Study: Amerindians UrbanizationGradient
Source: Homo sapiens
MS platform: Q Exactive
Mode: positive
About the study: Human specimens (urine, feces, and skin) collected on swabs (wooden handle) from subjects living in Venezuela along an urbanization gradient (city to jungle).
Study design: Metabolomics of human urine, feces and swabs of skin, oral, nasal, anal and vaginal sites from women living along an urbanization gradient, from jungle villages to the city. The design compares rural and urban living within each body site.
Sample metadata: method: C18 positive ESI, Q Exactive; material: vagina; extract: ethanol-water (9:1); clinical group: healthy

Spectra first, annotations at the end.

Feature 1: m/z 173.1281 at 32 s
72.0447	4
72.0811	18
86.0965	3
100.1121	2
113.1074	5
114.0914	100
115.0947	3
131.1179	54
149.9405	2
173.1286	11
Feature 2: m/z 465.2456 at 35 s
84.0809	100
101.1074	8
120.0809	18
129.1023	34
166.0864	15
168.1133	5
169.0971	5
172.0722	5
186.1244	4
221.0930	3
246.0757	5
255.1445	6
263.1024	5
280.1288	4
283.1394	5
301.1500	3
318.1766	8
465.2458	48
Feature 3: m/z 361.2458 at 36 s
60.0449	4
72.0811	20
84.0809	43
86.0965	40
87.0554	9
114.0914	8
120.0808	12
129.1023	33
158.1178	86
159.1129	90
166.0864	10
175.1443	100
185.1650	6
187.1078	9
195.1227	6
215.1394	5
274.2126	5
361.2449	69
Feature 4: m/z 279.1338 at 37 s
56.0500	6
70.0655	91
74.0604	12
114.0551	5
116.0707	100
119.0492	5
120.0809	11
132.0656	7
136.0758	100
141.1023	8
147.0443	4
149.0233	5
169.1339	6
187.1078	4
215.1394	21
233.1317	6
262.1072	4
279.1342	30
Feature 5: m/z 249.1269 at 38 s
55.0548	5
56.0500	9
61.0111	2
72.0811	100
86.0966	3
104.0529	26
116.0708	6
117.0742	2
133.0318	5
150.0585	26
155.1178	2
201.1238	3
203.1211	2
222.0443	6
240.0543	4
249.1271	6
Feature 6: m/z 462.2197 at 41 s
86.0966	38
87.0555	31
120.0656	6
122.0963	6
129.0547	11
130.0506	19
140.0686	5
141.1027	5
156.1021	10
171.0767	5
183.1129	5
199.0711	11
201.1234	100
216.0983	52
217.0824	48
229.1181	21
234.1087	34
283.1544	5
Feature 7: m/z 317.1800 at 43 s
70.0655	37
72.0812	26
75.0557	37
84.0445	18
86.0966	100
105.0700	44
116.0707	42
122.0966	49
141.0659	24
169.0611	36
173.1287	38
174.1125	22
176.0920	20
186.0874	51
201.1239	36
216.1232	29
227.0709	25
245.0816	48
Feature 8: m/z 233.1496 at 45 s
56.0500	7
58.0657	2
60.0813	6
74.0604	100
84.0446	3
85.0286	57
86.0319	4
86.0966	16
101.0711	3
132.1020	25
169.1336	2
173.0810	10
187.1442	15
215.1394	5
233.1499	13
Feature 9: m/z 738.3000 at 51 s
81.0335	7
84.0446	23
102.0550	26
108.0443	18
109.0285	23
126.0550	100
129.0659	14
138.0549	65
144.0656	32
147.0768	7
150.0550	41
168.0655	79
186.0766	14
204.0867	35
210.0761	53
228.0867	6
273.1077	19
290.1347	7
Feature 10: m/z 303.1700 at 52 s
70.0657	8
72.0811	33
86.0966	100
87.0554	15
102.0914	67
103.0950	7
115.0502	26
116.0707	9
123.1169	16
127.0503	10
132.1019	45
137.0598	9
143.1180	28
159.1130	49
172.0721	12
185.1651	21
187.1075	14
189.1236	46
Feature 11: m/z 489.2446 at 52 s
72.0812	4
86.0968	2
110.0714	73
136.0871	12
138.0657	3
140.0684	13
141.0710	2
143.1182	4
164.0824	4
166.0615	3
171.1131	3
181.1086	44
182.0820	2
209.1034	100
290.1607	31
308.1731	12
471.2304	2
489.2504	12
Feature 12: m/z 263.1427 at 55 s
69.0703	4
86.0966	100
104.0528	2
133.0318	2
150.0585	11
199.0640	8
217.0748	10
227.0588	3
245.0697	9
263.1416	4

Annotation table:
1 (173.1281): C8H16N2O2, seen as [M+H]+. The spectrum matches N-(4-acetamidobutyl)acetamide, CC(=O)NCCCCNC(C)=O (MSI level 2).
Peaks: 72.0447 C3H6NO+ (C5H11NO lost); 72.0811 C4H10N+ (C4H7NO2 lost); 86.0965 C5H12N+ (C3H5NO2 lost); 113.1074 C6H13N2+ (C2H4O2 lost); 114.0914 C6H12NO+ from *CCCCNC(C)=O; 131.1179 C6H15N2O+ (C2H2O lost); 173.1286 C8H17N2O2+ (precursor)
2 (465.2456): Ion C21H33N6O6+, likely [M+H]+ of C21H32N6O6; structure open. Class: Polypeptides.
Structure candidates for C21H32N6O6 [M+H]+, most likely first: NCCCCC(N)C(=O)NCC(=O)NC(CC(N)=O)C(=O)NC(Cc1ccccc1)C(=O)O (in silico) 0.21; something else 0.79
Peaks: 84.0809 C5H10N+; 101.1074 C5H13N2+; 120.0809 C8H10N+; 129.1023 C6H13N2O+; 166.0864 C9H12NO2+; 168.1133 C8H14N3O+; 169.0971 C8H13N2O2+; 172.0722 C6H10N3O3+; 246.0757 C13H12NO4+; 255.1445 C11H19N4O3+; 263.1024 C13H15N2O4+; 283.1394 C12H19N4O4+ (C9H14N2O2 lost); 318.1766 C12H24N5O5+ (C9H9NO lost); 465.2458 C21H33N6O6+ (precursor)
3 (361.2458): Ion C16H33N4O5+, likely [M+H]+ of C16H32N4O5; structure open.
Peaks: 60.0449 C2H6NO+; 72.0811 C4H10N+; 84.0809 C5H10N+; 86.0965 C5H12N+; 87.0554 C3H7N2O+; 114.0914 C6H12NO+; 120.0808 C8H10N+; 129.1023 C6H13N2O+; 158.1178 C8H16NO2+; 159.1129 C7H15N2O2+; 166.0864 C9H12NO2+ (C7H21N3O3 lost); 175.1443 C8H19N2O2+ (C8H14N2O3 lost); 185.1650 C10H21N2O+ (C6H12N2O4 lost); 187.1078 C8H15N2O3+ (C8H18N2O2 lost); 195.1227 C8H19O5+ (C8H14N4 lost); 215.1394 C10H19N2O3+ (C6H14N2O2 lost); 274.2126 C13H28N3O3+ (C3H5NO2 lost); 361.2449 C16H33N4O5+ (precursor)
4 (279.1338): Ion C14H19N2O4+, likely [M+H]+ of C14H18N2O4; structure open. Class: Carboxylic acids and derivatives.
Structure candidates for C14H18N2O4 [M+H]+, most likely first: tyrosyl-proline, NC(Cc1ccc(O)cc1)C(=O)N1CCCC1C(=O)O 0.30; prolyltyrosine, O=C(O)C(Cc1ccc(O)cc1)NC(=O)C1CCCN1 0.12; something else 0.58
Peaks: 56.0500 C3H6N+; 70.0655 C4H8N+; 74.0604 C3H8NO+; 114.0551 C5H8NO2+ (C9H11NO2 lost); 116.0707 C5H10NO2+ (C9H9NO2 lost); 119.0492 C8H7O+ (C6H12N2O3 lost); 120.0809 C8H10N+ (C6H9NO4 lost); 132.0656 C5H10NO3+ (C9H9NO lost); 136.0758 C8H10NO+ (C6H9NO3 lost); 141.1023 C7H13N2O+ (C7H6O3 lost); 147.0443 C9H7O2+ (C5H12N2O2 lost); 149.0233 C8H5O3+ (C6H14N2O lost); 262.1072 C14H16NO4+ (NH3 lost); 279.1342 C14H19N2O4+ (precursor)
5 (249.1269): [M+H]+ of C10H20N2O3S; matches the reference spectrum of CSCCC(NC(=O)C(N)C(C)C)C(=O)O.
Peaks: 55.0548 C4H7+ (C6H14N2O3S lost); 56.0500 C3H6N+ (C7H15NO3S lost); 72.0811 C4H10N+ valine immonium; 86.0966 C5H12N+ (C5H9NO3S lost); 104.0529 C4H10NS+ (C6H11NO3 lost); 133.0318 C5H9O2S+ from *C(CCSC)C(=O)O; 150.0585 C5H12NO2S+ from *NC(CCSC)C(=O)O; 155.1178 C8H15N2O+ (C2H6O2S lost); 201.1238 C9H17N2O3+ (CH4S lost); 203.1211 C9H19N2OS+ (CH2O2 lost); 249.1271 C10H21N2O3S+ (precursor)
6 (462.2197): Ion C18H32N5O9+, likely [M+H]+ of C18H31N5O9; structure open.
Peaks: 86.0966 C5H12N+; 87.0555 C3H7N2O+; 120.0656 C4H10NO3+; 122.0963 C8H12N+; 129.0547 C6H9O3+; 130.0506 C5H8NO3+; 141.1027 C7H13N2O+; 156.1021 C8H14NO2+; 171.0767 C7H11N2O3+; 183.1129 C9H15N2O2+; 199.0711 C8H11N2O4+; 201.1234 C9H17N2O3+; 216.0983 C8H14N3O4+; 217.0824 C8H13N2O5+; 229.1181 C10H17N2O4+; 234.1087 C8H16N3O5+
7 (317.1800): Ion C13H25N4O5+, likely [M+H]+ of C13H24N4O5; structure open.
Peaks: 70.0655 C4H8N+; 72.0812 C4H10N+; 75.0557 C2H7N2O+; 84.0445 C4H6NO+; 86.0966 C5H12N+; 105.0700 C8H9+; 116.0707 C5H10NO2+; 122.0966 C8H12N+ (C5H13N3O5 lost); 141.0659 C6H9N2O2+ (C7H16N2O3 lost); 169.0611 C7H9N2O3+ (C6H16N2O2 lost); 173.1287 C8H17N2O2+ (C5H8N2O3 lost); 174.1125 C8H16NO3+ (C5H9N3O2 lost); 176.0920 C7H14NO4+ (C6H11N3O lost); 186.0874 C7H12N3O3+ (C6H13NO2 lost); 201.1239 C9H17N2O3+ (C4H8N2O2 lost); 216.1232 C10H18NO4+ (C3H7N3O lost)
8 (233.1496): Ion C10H21N2O4+, likely [M+H]+ of C10H20N2O4; structure open.
Peaks: 56.0500 C3H6N+ (C7H15NO4 lost); 60.0813 C3H10N+ (C7H11NO4 lost); 74.0604 C3H8NO+ (C7H13NO3 lost); 85.0286 C4H5O2+ (C6H16N2O2 lost); 86.0966 C5H12N+ (C5H9NO4 lost); 132.1020 C6H14NO2+ (C4H7NO2 lost); 173.0810 C8H13O4+ (C2H8N2 lost); 187.1442 C9H19N2O2+ (CH2O2 lost); 215.1394 C10H19N2O3+ (H2O lost); 233.1499 C10H21N2O4+ (precursor)
9 (738.3000): Putatively (NAG)(DAM)-Aq (C29H47N5O17, [M+H]+): C(CCC(=O)O)(NC(=O)C(C)NC(=O)C(C)OC1C(NC(C)=O)C(O)OC(COC(C)=O)C1OC1OC(CO)C(O)C(O)C1NC(C)=O)C(N)=O.
Peaks: 81.0335 C5H5O+; 84.0446 C4H6NO+; 102.0550 C4H8NO2+; 108.0443 C6H6NO+; 109.0285 C6H5O2+; 126.0550 C6H8NO2+; 129.0659 C5H9N2O2+; 138.0549 C7H8NO2+; 144.0656 C6H10NO3+; 150.0550 C8H8NO2+; 168.0655 C8H10NO3+; 204.0867 C8H14NO5+ HexNAc oxonium; 210.0761 C10H12NO4+; 228.0867 C10H14NO5+; 273.1077 C11H17N2O6+
10 (303.1700): Ion C17H23N2O3+; neutral C17H22N2O3, RDBE 8; structure open.
Peaks: 70.0657 C4H8N+; 72.0811 C4H10N+; 86.0966 C5H12N+; 87.0554 C3H7N2O+; 102.0914 C5H12NO+; 115.0502 C4H7N2O2+ (C13H16O lost); 116.0707 C5H10NO2+ (C12H13NO lost); 123.1169 C9H15+ (C8H8N2O3 lost); 127.0503 C5H7N2O2+ (C12H16O lost); 132.1019 C6H14NO2+ (C11H9NO lost); 137.0598 C8H9O2+ (C9H14N2O lost); 143.1180 C7H15N2O+ (C10H8O2 lost); 159.1130 C7H15N2O2+ (C10H8O lost); 187.1075 C8H15N2O3+ (C9H8 lost); 189.1236 C8H17N2O3+ (C9H6 lost)
11 (489.2446): Ion C23H33N6O6+, likely [M+H]+ of C23H32N6O6; structure open.
Structure candidates for C23H32N6O6 [M+H]+, most likely first: CC(NC(=O)C(N)Cc1cnc[nH]1)C(=O)NC(C(=O)NC(Cc1ccc(O)cc1)C(=O)O)C(C)C (in silico) 0.14; CC(N)C(=O)NC(Cc1cnc[nH]1)C(=O)NC(C(=O)NC(Cc1ccc(O)cc1)C(=O)O)C(C)C (in silico) 0.03; something else 0.83
Peaks: 110.0714 C5H8N3+; 136.0871 C7H10N3+; 164.0824 C8H10N3O+; 181.1086 C8H13N4O+; 209.1034 C9H13N4O2+; 489.2504 C23H33N6O6+ (precursor)
12 (263.1427): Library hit: H-Ile-Met-OH; C11H22N2O3S; [M+H]+; CCC(C)C(N)C(=O)NC(CCSC)C(=O)O. Isomers are not excluded.
Peaks: 69.0703 C5H9+ (C6H14N2O3S lost); 86.0966 C5H12N+ (C6H11NO3S lost); 104.0528 C4H10NS+ (C7H13NO3 lost); 133.0318 C5H9O2S+ (C6H14N2O lost); 150.0585 C5H12NO2S+ (C6H11NO lost); 263.1416 C11H23N2O3S+ (precursor)
